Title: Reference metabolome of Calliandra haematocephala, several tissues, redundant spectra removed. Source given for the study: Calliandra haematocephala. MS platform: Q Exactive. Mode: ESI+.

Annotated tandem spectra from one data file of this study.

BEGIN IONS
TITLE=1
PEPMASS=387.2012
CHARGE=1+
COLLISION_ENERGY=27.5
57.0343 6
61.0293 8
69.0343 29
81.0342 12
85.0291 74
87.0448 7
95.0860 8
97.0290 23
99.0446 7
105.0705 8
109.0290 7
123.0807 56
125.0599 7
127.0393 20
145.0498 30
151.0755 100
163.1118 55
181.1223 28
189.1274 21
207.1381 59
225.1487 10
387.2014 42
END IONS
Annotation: The ion is C19H31O8+.
Peaks:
- m/z 57.0343 C3H5O+
- m/z 61.0293 C2H5O2+
- m/z 69.0343 C4H5O+
- m/z 81.0342 C5H5O+
- m/z 85.0291 C4H5O2+
- m/z 87.0448 C4H7O2+
- m/z 95.0860 C7H11+
- m/z 97.0290 C5H5O2+
- m/z 99.0446 C5H7O2+
- m/z 105.0705 C8H9+
- m/z 109.0290 C6H5O2+
- m/z 123.0807 C8H11O+
- m/z 125.0599 C7H9O2+
- m/z 127.0393 C6H7O3+
- m/z 145.0498 C6H9O4+
- m/z 151.0755 C9H11O2+
- m/z 163.1118 C11H15O+
- m/z 181.1223 C11H17O2+
- m/z 189.1274 C13H17O+
- m/z 207.1381 C13H19O2+
- m/z 225.1487 C13H21O3+
- m/z 387.2014 C19H31O8+ precursor

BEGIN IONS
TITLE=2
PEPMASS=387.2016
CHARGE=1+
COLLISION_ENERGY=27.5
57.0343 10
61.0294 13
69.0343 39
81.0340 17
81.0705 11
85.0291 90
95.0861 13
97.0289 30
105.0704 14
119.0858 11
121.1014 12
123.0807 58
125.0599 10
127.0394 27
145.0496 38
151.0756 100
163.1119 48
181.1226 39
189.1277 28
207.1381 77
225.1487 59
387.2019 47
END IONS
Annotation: The ion is C19H31O8+.
Peaks:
- m/z 57.0343 C3H5O+
- m/z 61.0294 C2H5O2+
- m/z 69.0343 C4H5O+
- m/z 81.0340 C5H5O+
- m/z 81.0705 C6H9+
- m/z 85.0291 C4H5O2+
- m/z 95.0861 C7H11+
- m/z 97.0289 C5H5O2+
- m/z 105.0704 C8H9+
- m/z 119.0858 C9H11+
- m/z 121.1014 C9H13+
- m/z 123.0807 C8H11O+
- m/z 125.0599 C7H9O2+
- m/z 127.0394 C6H7O3+
- m/z 145.0496 C6H9O4+
- m/z 151.0756 C9H11O2+
- m/z 163.1119 C11H15O+
- m/z 181.1226 C11H17O2+
- m/z 189.1277 C13H17O+
- m/z 207.1381 C13H19O2+
- m/z 225.1487 C13H21O3+
- m/z 387.2019 C19H31O8+ precursor

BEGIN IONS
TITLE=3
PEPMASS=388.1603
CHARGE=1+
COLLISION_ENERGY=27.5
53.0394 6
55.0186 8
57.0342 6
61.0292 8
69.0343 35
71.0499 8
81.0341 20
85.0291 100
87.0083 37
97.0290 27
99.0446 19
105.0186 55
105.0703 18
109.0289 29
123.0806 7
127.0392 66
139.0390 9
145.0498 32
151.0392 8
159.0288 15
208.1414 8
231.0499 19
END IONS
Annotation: Ion C17H26NO9+, likely [M+NH4]+ of C17H22O9; structure open.
Possible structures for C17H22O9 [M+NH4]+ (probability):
- 0.15 O=C(O)CC(=O)OCC1OC(OCCc2ccccc2)C(O)C(O)C1O (in silico)
- 0.85 other
Peaks:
- m/z 53.0394 C4H5+
- m/z 55.0186 C3H3O+
- m/z 57.0342 C3H5O+
- m/z 61.0292 C2H5O2+
- m/z 69.0343 C4H5O+
- m/z 71.0499 C4H7O+
- m/z 81.0341 C5H5O+
- m/z 85.0291 C4H5O2+
- m/z 87.0083 C3H3O3+
- m/z 97.0290 C5H5O2+
- m/z 99.0446 C5H7O2+
- m/z 105.0186 C3H5O4+
- m/z 105.0703 C8H9+
- m/z 109.0289 C6H5O2+
- m/z 123.0806 C8H11O+
- m/z 127.0392 C6H7O3+
- m/z 139.0390 C7H7O3+
- m/z 145.0498 C6H9O4+
- m/z 151.0392 C8H7O3+
- m/z 159.0288 C6H7O5+
- m/z 231.0499 C9H11O7+

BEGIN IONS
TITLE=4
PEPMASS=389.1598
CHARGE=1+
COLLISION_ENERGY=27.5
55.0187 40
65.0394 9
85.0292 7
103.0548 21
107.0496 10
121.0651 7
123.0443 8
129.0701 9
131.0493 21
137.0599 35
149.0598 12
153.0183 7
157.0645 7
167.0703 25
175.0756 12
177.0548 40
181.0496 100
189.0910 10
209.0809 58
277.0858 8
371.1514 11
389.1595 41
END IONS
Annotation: The ion is C21H25O7+. Class: Furanoid lignans.
Peaks:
- m/z 55.0187 C3H3O+
- m/z 65.0394 C5H5+
- m/z 85.0292 C4H5O2+
- m/z 103.0548 C8H7+
- m/z 107.0496 C7H7O+
- m/z 121.0651 C8H9O+
- m/z 123.0443 C7H7O2+
- m/z 129.0701 C10H9+
- m/z 131.0493 C9H7O+
- m/z 137.0599 C8H9O2+
- m/z 149.0598 C9H9O2+
- m/z 153.0183 C7H5O4+
- m/z 157.0645 C11H9O+
- m/z 167.0703 C9H11O3+
- m/z 175.0756 C11H11O2+
- m/z 177.0548 C10H9O3+
- m/z 181.0496 C9H9O4+
- m/z 189.0910 C12H13O2+
- m/z 209.0809 C11H13O4+
- m/z 277.0858 C18H13O3+
- m/z 389.1595 C21H25O7+ precursor

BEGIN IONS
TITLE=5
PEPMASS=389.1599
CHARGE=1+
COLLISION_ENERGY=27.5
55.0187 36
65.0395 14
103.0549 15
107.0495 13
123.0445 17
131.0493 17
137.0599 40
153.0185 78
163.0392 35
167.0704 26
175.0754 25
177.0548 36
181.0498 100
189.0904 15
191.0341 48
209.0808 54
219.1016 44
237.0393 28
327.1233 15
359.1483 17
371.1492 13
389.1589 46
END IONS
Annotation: The ion is C21H25O7+.
Peaks:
- m/z 55.0187 C3H3O+
- m/z 65.0395 C5H5+
- m/z 103.0549 C8H7+
- m/z 107.0495 C7H7O+
- m/z 123.0445 C7H7O2+
- m/z 131.0493 C9H7O+
- m/z 137.0599 C8H9O2+
- m/z 153.0185 C7H5O4+
- m/z 163.0392 C9H7O3+
- m/z 167.0704 C9H11O3+
- m/z 175.0754 C11H11O2+
- m/z 177.0548 C10H9O3+
- m/z 181.0498 C9H9O4+
- m/z 189.0904 C12H13O2+
- m/z 191.0341 C10H7O4+
- m/z 209.0808 C11H13O4+
- m/z 219.1016 C13H15O3+
- m/z 237.0393 C11H9O6+
- m/z 327.1233 C19H19O5+ loss of C2H6O2
- m/z 359.1483 C20H23O6+ loss of CH2O
- m/z 371.1492 C21H23O6+ loss of H2O
- m/z 389.1589 C21H25O7+ precursor

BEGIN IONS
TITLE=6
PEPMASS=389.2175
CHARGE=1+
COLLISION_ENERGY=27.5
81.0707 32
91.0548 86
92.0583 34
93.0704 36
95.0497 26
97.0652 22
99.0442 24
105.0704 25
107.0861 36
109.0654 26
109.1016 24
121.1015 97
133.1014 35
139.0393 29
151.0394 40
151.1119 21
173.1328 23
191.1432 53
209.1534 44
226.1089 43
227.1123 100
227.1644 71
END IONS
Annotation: Ion C19H33O8+, likely [M+H]+ of C19H32O8; structure open.
Possible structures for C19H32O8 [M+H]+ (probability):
- 0.07 5a,6a-Epoxy-7E-megastigmene-3a,9e-diol 3-glucoside, CC(O)C=CC12OC1(C)CC(OC1OC(CO)C(O)C(O)C1O)CC2(C)C
- 0.04 Phlomuroside, CC(C=CC12OC1(C)CC(O)CC2(C)C)OC1OC(CO)C(O)C(O)C1O
- 0.89 other
Peaks:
- m/z 81.0707 C6H9+
- m/z 91.0548 C7H7+
- m/z 93.0704 C7H9+
- m/z 95.0497 C6H7O+
- m/z 97.0652 C6H9O+
- m/z 99.0442 C5H7O2+
- m/z 105.0704 C8H9+
- m/z 107.0861 C8H11+
- m/z 109.0654 C7H9O+
- m/z 109.1016 C8H13+
- m/z 121.1015 C9H13+
- m/z 133.1014 C10H13+
- m/z 139.0393 C7H7O3+
- m/z 151.0394 C8H7O3+
- m/z 151.1119 C10H15O+
- m/z 173.1328 C13H17+
- m/z 191.1432 C13H19O+
- m/z 209.1534 C13H21O2+
- m/z 227.1123 C8H19O7+
- m/z 227.1644 C13H23O3+

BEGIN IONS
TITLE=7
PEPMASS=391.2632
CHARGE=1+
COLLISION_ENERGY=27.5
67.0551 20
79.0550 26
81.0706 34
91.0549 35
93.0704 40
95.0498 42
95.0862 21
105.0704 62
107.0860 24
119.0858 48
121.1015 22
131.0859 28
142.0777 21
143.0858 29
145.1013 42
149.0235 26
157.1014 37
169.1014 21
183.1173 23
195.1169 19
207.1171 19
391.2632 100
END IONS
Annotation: Precursor ion composition C27H35O2+; no structure assigned.
Peaks:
- m/z 67.0551 C5H7+
- m/z 79.0550 C6H7+
- m/z 81.0706 C6H9+
- m/z 91.0549 C7H7+
- m/z 93.0704 C7H9+
- m/z 95.0498 C6H7O+
- m/z 95.0862 C7H11+
- m/z 105.0704 C8H9+
- m/z 107.0860 C8H11+
- m/z 119.0858 C9H11+
- m/z 121.1015 C9H13+
- m/z 131.0859 C10H11+
- m/z 142.0777 C11H10+•
- m/z 143.0858 C11H11+
- m/z 145.1013 C11H13+
- m/z 157.1014 C12H13+
- m/z 169.1014 C13H13+
- m/z 183.1173 C14H15+
- m/z 195.1169 C15H15+
- m/z 207.1171 C16H15+
- m/z 391.2632 C27H35O2+ precursor

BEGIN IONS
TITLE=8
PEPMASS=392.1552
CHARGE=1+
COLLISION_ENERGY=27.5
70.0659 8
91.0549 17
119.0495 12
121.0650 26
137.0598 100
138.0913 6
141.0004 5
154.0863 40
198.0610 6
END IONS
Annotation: The ion is best explained as C16H26NO10+.
Peaks:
- m/z 91.0549 C7H7+
- m/z 119.0495 C8H7O+
- m/z 121.0650 C8H9O+
- m/z 137.0598 C8H9O2+
- m/z 154.0863 C8H12NO2+
- m/z 198.0610 C5H12NO7+

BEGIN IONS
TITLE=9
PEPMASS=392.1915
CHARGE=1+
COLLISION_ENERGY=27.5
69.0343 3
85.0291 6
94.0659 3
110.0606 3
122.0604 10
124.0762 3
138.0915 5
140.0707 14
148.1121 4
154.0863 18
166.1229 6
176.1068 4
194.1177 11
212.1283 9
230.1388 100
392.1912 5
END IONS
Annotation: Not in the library, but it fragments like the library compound (OCC(O)C(OC1OC(CO)C(O)C(O)C1O)C(O)C(O)CNc1ccc(O)cc1) offset by -43.9898 = -CO2. Likely C17H29NO9, observed as [M+H]+. The scaffold is a hypothesis.
Peaks:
- m/z 69.0343 C4H5O+
- m/z 85.0291 C4H5O2+
- m/z 110.0606 C6H8NO+
- m/z 122.0604 C7H8NO+
- m/z 176.1068 C11H14NO+
- m/z 194.1177 C11H16NO2+
- m/z 212.1283 C11H18NO3+
- m/z 230.1388 C11H20NO4+
- m/z 392.1912 C17H30NO9+ precursor

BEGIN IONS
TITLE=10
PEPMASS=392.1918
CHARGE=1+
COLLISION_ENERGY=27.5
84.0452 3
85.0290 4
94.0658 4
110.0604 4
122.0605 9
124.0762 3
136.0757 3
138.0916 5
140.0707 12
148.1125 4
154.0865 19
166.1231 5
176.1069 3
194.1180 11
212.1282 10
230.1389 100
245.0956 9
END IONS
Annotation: Ion C17H30NO9+, likely [M+H]+ of C17H29NO9; structure open.
Peaks:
- m/z 85.0290 C4H5O2+
- m/z 94.0658 C6H8N+
- m/z 110.0604 C6H8NO+
- m/z 122.0605 C7H8NO+
- m/z 138.0916 C8H12NO+
- m/z 140.0707 C7H10NO2+
- m/z 154.0865 C8H12NO2+
- m/z 166.1231 C10H16NO+
- m/z 194.1180 C11H16NO2+
- m/z 212.1282 C11H18NO3+
- m/z 230.1389 C11H20NO4+

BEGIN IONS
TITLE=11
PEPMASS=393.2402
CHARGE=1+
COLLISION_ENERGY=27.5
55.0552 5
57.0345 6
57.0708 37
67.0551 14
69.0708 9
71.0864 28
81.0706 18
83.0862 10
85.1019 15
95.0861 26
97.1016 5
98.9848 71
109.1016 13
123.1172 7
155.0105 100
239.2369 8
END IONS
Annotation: The ion is C19H38O6P+.
Possible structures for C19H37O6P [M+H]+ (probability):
- 0.30 CPA(16:0/0:0), CCCCCCCCCCCCCCCC(=O)OCC1COP(=O)(O)O1
- 0.70 other
Peaks:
- m/z 55.0552 C4H7+
- m/z 57.0345 C3H5O+
- m/z 57.0708 C4H9+
- m/z 67.0551 C5H7+
- m/z 69.0708 C5H9+
- m/z 71.0864 C5H11+
- m/z 81.0706 C6H9+
- m/z 83.0862 C6H11+
- m/z 85.1019 C6H13+
- m/z 95.0861 C7H11+
- m/z 97.1016 C7H13+
- m/z 98.9848 H4O4P+
- m/z 109.1016 C8H13+
- m/z 123.1172 C9H15+
- m/z 155.0105 C3H8O5P+
- m/z 239.2369 C16H31O+

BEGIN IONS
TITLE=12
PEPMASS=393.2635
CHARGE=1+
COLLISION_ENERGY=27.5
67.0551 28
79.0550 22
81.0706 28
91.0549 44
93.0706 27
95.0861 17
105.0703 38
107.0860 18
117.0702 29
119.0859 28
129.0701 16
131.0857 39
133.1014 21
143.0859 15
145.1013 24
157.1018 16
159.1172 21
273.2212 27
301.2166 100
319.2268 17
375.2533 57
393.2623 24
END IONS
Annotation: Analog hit: alprostadil | CCCCCC(O)C=CC1C(O)CC(=O)C1CCCCCCC(=O)O | [M+H-H2O]+ | delta +56.0262 | +C3H4O. That gives C23H37O5+. The scaffold is a hypothesis.
Peaks:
- m/z 67.0551 C5H7+
- m/z 79.0550 C6H7+
- m/z 81.0706 C6H9+
- m/z 91.0549 C7H7+
- m/z 93.0706 C7H9+
- m/z 95.0861 C7H11+
- m/z 105.0703 C8H9+
- m/z 107.0860 C8H11+
- m/z 117.0702 C9H9+
- m/z 119.0859 C9H11+
- m/z 129.0701 C10H9+
- m/z 131.0857 C10H11+
- m/z 133.1014 C10H13+
- m/z 143.0859 C11H11+
- m/z 145.1013 C11H13+
- m/z 157.1018 C12H13+
- m/z 159.1172 C12H15+
- m/z 273.2212 C19H29O+
- m/z 301.2166 C20H29O2+ loss of C3H8O3
- m/z 319.2268 C20H31O3+ loss of C3H6O2
- m/z 375.2533 C23H35O4+ loss of H2O
- m/z 393.2623 C23H37O5+ precursor

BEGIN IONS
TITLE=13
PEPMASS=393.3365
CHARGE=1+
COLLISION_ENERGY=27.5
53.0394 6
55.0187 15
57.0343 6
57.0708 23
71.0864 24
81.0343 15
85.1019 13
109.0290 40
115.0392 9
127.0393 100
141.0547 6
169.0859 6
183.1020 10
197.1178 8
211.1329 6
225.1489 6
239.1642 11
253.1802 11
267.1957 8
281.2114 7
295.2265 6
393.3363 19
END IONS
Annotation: The ion is C25H45O3+.
Peaks:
- m/z 53.0394 C4H5+
- m/z 55.0187 C3H3O+
- m/z 57.0343 C3H5O+
- m/z 57.0708 C4H9+
- m/z 71.0864 C5H11+
- m/z 81.0343 C5H5O+
- m/z 85.1019 C6H13+
- m/z 109.0290 C6H5O2+
- m/z 115.0392 C5H7O3+
- m/z 127.0393 C6H7O3+
- m/z 141.0547 C7H9O3+
- m/z 169.0859 C9H13O3+
- m/z 183.1020 C10H15O3+
- m/z 197.1178 C11H17O3+
- m/z 211.1329 C12H19O3+
- m/z 225.1489 C13H21O3+
- m/z 239.1642 C14H23O3+
- m/z 253.1802 C15H25O3+
- m/z 267.1957 C16H27O3+
- m/z 281.2114 C17H29O3+
- m/z 295.2265 C18H31O3+ loss of C7H14
- m/z 393.3363 C25H45O3+ precursor

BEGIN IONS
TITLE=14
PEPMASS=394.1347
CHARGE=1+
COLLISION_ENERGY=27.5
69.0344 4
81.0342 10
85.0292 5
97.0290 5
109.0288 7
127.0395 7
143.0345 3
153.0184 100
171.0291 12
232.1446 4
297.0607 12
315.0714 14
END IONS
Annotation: Ion C15H24NO11+, likely [M+NH4]+ of C15H20O11; structure open. Class: Benzene and substituted derivatives.
Possible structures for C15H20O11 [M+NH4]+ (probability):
- 0.16 O=C(OCC1OC(OCCO)C(O)C(O)C1O)c1cc(O)c(O)c(O)c1 (in silico)
- 0.84 other
Peaks:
- m/z 81.0342 C5H5O+
- m/z 85.0292 C4H5O2+
- m/z 97.0290 C5H5O2+
- m/z 109.0288 C6H5O2+
- m/z 127.0395 C6H7O3+
- m/z 153.0184 C7H5O4+
- m/z 171.0291 C7H7O5+
- m/z 297.0607 C13H13O8+ loss of C2H11NO3
- m/z 315.0714 C13H15O9+ loss of C2H9NO2

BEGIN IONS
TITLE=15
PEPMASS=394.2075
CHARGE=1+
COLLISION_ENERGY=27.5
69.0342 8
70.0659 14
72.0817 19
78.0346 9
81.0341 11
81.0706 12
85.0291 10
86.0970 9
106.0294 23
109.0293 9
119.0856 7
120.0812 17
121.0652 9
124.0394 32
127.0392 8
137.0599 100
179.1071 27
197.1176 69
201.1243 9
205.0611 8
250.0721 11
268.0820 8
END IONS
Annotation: The ion is C17H32NO9+.
Peaks:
- m/z 69.0342 C4H5O+
- m/z 81.0341 C5H5O+
- m/z 81.0706 C6H9+
- m/z 85.0291 C4H5O2+
- m/z 109.0293 C6H5O2+
- m/z 119.0856 C9H11+
- m/z 121.0652 C8H9O+
- m/z 127.0392 C6H7O3+
- m/z 137.0599 C8H9O2+
- m/z 179.1071 C11H15O2+
- m/z 197.1176 C11H17O3+

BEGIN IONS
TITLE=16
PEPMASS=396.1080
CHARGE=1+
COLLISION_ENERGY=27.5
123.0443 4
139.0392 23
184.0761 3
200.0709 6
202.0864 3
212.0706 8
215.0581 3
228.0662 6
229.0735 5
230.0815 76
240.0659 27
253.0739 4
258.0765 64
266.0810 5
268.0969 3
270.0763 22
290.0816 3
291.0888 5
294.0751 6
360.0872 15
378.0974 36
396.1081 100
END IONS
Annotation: Ion C21H18NO7+, likely [M+H]+ of C21H17NO7; structure open.
Peaks:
- m/z 123.0443 C7H7O2+
- m/z 139.0392 C7H7O3+
- m/z 200.0709 C12H10NO2+
- m/z 212.0706 C13H10NO2+
- m/z 228.0662 C13H10NO3+
- m/z 230.0815 C13H12NO3+
- m/z 240.0659 C14H10NO3+
- m/z 258.0765 C14H12NO4+
- m/z 266.0810 C16H12NO3+
- m/z 270.0763 C15H12NO4+
- m/z 360.0872 C21H14NO5+ loss of 2 H2O
- m/z 378.0974 C21H16NO6+ loss of H2O
- m/z 396.1081 C21H18NO7+ precursor

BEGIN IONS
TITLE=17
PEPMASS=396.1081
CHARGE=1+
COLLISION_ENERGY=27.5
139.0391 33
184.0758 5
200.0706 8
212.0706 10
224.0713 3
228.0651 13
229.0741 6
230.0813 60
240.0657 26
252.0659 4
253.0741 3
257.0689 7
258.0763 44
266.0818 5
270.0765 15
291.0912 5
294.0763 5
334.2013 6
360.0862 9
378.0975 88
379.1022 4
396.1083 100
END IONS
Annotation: Ion C21H18NO7+, likely [M+H]+ of C21H17NO7; structure open.
Peaks:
- m/z 139.0391 C7H7O3+
- m/z 184.0758 C12H10NO+
- m/z 200.0706 C12H10NO2+
- m/z 212.0706 C13H10NO2+
- m/z 228.0651 C13H10NO3+
- m/z 230.0813 C13H12NO3+
- m/z 240.0657 C14H10NO3+
- m/z 252.0659 C15H10NO3+
- m/z 258.0763 C14H12NO4+
- m/z 266.0818 C16H12NO3+
- m/z 270.0765 C15H12NO4+
- m/z 294.0763 C17H12NO4+
- m/z 360.0862 C21H14NO5+ loss of 2 H2O
- m/z 378.0975 C21H16NO6+ loss of H2O
- m/z 396.1083 C21H18NO7+ precursor

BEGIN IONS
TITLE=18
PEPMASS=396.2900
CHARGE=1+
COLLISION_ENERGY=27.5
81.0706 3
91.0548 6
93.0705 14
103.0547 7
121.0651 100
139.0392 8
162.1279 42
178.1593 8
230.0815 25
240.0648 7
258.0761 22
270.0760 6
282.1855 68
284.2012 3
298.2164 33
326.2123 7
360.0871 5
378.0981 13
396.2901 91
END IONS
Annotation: The ion is C26H38NO2+.
Peaks:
- m/z 91.0548 C7H7+
- m/z 93.0705 C7H9+
- m/z 103.0547 C8H7+
- m/z 121.0651 C8H9O+
- m/z 162.1279 C11H16N+
- m/z 178.1593 C12H20N+
- m/z 282.1855 C19H24NO+
- m/z 298.2164 C20H28NO+ loss of C6H10O
- m/z 326.2123 C21H28NO2+ loss of C5H10
- m/z 396.2901 C26H38NO2+ precursor

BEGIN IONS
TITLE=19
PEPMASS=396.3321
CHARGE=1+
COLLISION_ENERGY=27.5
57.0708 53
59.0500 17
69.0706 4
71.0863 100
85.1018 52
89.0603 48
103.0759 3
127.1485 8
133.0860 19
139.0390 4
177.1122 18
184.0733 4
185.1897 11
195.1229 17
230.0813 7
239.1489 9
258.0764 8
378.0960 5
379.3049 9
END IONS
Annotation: Ion C20H46NO6+, likely [M+NH4]+ of C20H42O6; structure open.
Possible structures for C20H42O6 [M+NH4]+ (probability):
- 0.11 2-[2-[2-[2-(2-decoxyethoxy)ethoxy]ethoxy]ethoxy]ethanol, CCCCCCCCCCOCCOCCOCCOCCOCCO
- 0.04 CCCCCCCCCOCCCOCCOCCOCCOCCO (in silico)
- 0.03 CCCCCCC(C)CCOCCOCCOCCOCCOCCO
- 0.82 other
Peaks:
- m/z 57.0708 C4H9+
- m/z 59.0500 C3H7O+
- m/z 69.0706 C5H9+
- m/z 71.0863 C5H11+
- m/z 85.1018 C6H13+
- m/z 89.0603 C4H9O2+
- m/z 127.1485 C9H19+
- m/z 133.0860 C6H13O3+
- m/z 177.1122 C8H17O4+
- m/z 185.1897 C12H25O+
- m/z 195.1229 C8H19O5+
- m/z 239.1489 C10H23O6+
- m/z 379.3049 C20H43O6+ loss of NH3

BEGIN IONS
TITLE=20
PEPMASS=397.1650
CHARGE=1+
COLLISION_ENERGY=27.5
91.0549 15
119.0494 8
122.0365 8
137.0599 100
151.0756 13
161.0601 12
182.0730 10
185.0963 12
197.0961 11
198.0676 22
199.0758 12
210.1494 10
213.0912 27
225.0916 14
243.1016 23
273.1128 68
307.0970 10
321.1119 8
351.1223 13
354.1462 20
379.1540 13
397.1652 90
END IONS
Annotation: The ion is C23H25O6+.
Peaks:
- m/z 91.0549 C7H7+
- m/z 119.0494 C8H7O+
- m/z 137.0599 C8H9O2+
- m/z 151.0756 C9H11O2+
- m/z 161.0601 C10H9O2+
- m/z 185.0963 C13H13O+
- m/z 197.0961 C14H13O+
- m/z 198.0676 C13H10O2+•
- m/z 199.0758 C13H11O2+
- m/z 213.0912 C14H13O2+
- m/z 225.0916 C15H13O2+
- m/z 243.1016 C15H15O3+
- m/z 273.1128 C16H17O4+
- m/z 307.0970 C19H15O4+ loss of C4H10O2
- m/z 321.1119 C20H17O4+ loss of C3H8O2
- m/z 351.1223 C21H19O5+ loss of C2H6O
- m/z 354.1462 C21H22O5+•
- m/z 379.1540 C23H23O5+ loss of H2O
- m/z 397.1652 C23H25O6+ precursor
